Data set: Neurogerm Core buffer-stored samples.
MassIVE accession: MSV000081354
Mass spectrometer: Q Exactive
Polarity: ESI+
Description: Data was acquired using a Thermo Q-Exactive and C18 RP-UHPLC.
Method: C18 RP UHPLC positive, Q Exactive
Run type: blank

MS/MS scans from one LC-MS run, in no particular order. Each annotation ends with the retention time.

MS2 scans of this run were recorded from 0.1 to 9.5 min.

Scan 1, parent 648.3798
strong (>30%): 89.0597 [C4H9O2+] 133.0865 [C6H13O3+]
medium (5-30%): 99.0441 [C5H7O2+] 87.0442 [C4H7O2+] 111.0440 [C6H7O2+] 155.0705 [C8H11O3+] 337.3601 131.0708 [C6H11O3+] 442.2744 470.5101 102.9502 141.9234 54.0358
Scan 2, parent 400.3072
strong (>30%): 400.3108 271.1534 [C14H23O5+] 57.0704 [C4H9+] 121.0650 [C8H9O+] 165.0911 [C10H13O2+] 128.9538 89.0599
medium (5-30%): 129.0546 101.0598 90.9769 147.0657 133.0864 111.0443 80.9479 71.0859 52.0199 58.0484 56.0110
Scan 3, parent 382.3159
strong (>30%): 59.0495 [C3H7O+]
medium (5-30%): 80.9479 173.1540 [C10H21O2+] 115.1119 [C7H15O+] 57.0703 [C4H9+] 165.0915 [C10H13O2+] 121.0648 [C8H9O+] 89.0598 [C4H9O2+] 117.0908 [C6H13O2+] 97.1233
Scan 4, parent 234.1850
strong (>30%): 234.1854 [C15H24NO+ (precursor)] 105.0335 [C7H5O+] 170.9579 179.1065
medium (5-30%): 152.9472 57.0704 [C4H9+] 193.1313 193.9292 63.8988
Scan 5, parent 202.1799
strong (>30%): 202.1800 [C11H24NO2+ (precursor)] 102.0913 [C5H12NO+]
medium (5-30%): 62.0604 [C2H8NO+]
weak (<5%): 123.1167 [C9H15+ loss of C2H9NO2] 85.0648 [C5H9O+] 146.1176 [C7H16NO2+ loss of C4H8]
Scan 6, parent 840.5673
strong (>30%): 89.0597 [C4H9O2+] 133.0860 [C6H13O3+] 57.0704 [C4H9+] 277.2159 [C18H29O2+] 87.0441 [C4H7O2+]
medium (5-30%): 233.1901 [C16H25O+] 177.1122 [C8H17O4+] 121.0648 [C8H9O+] 147.0804 [C10H11O+] 131.0704 [C6H11O3+] 165.0911 [C10H13O2+]
Scan 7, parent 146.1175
strong (>30%): 146.1175 [C7H16NO2+ (precursor)] 87.0441 [C4H7O2+ loss of C3H9N] 122.0192 60.0812 [C3H10N+ loss of C4H6O2]
medium (5-30%): 100.0756 [C5H10NO+ loss of C2H6O] 86.0964 [C5H12N+ loss of C2H4O2] 128.1070 [C7H14NO+ loss of H2O] 124.0147 72.0811 [C4H10N+ loss of C3H6O2] 84.0446 [C4H6NO+ loss of C3H10O] 86.0601 [C4H8NO+ loss of C3H8O] 84.0809 [C5H10N+ loss of C2H6O2] 118.9672 123.9646 84.9596 130.0498
weak (<5%): 97.0076 85.0285 128.0192 99.0439 119.0619 72.0447 [C3H6NO+ loss of C4H10O] 86.9557

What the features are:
1 (648.3798): Likely formula C28H54O15 ([M+NH4]+, ion C28H58NO15+). Estimated probability 0.91. It comes off at 3.0 min.
Structure candidates for C28H54O15 [M+NH4]+, most likely first: OCCOCCOCCOCCOCCOCCOC1COC2C(OCCOCCOCCOCCOCCO)COC12 (in silico), p=0.14; none of these, p=0.86
2 (400.3072): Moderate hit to misoprostol, CCCCC(C)(O)CC=CC1C(O)CC(=O)C1CCCCCCC(=O)OC; C22H38O5 as [M+NH4]+. The formula is firmer than the structure. The isomer Unoprostone (CCCCCCCC(=O)CCC1C(O)CC(O)C1CC=CCCCC(=O)O) fits about as well. It comes off at 7.4 min.
3 (382.3159): Likely formula C19H40O6 ([M+NH4]+, ion C19H44NO6+). It comes off at 5.5 min.
Structure candidates for C19H40O6 [M+NH4]+, most likely first: 5,8,11,14-tetramethyl-4,7,10,13,16-pentaoxaicosan-2-ol, CCCCOCC(C)OCC(C)OCC(C)OCC(C)OCC(C)O, p=0.21; CCCCOC(C)COC(C)COC(C)COC(C)COC(C)CO, p=0.10; CC(C)COC(C)COC(C)COC(C)COC(C)COC(C)CO, p=0.06; none of these, p=0.63
4 (234.1850): The ion is C15H24NO+. It comes off at 5.9 min.
5 (202.1799): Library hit: 4-Hydroxy-1-(2-hydroxyethyl)-2,2,6,6-tetramethylpiperidine; C11H23NO2; [M+H]+; CC1(C)CC(O)CC(C)(C)N1CCO. No standard was run, so an isomer is possible. It comes off at 0.3 min.
6 (840.5673): Likely formula C42H78O15 ([M+NH4]+, ion C42H82NO15+). It comes off at 6.3 min.
Structure candidates for C42H78O15 [M+NH4]+, most likely first: Triton X-100.14, CC(C)(C)CC(C)(C)c1ccc(OCCOCCOCCOCCOCCOCCOCCOCCOCCOCCOCCOCCOCCOCCO)cc1, p=0.56; CCCCCCCCc1ccc(OCCOCCOCCOCCOCCOCCOCCOCCOCCOCCOCCOCCOCCOCCO)cc1, p=0.03; none of these, p=0.41
7 (146.1175): The ion is C7H16NO2+. Estimated probability 0.99. It comes off at 0.3 min.
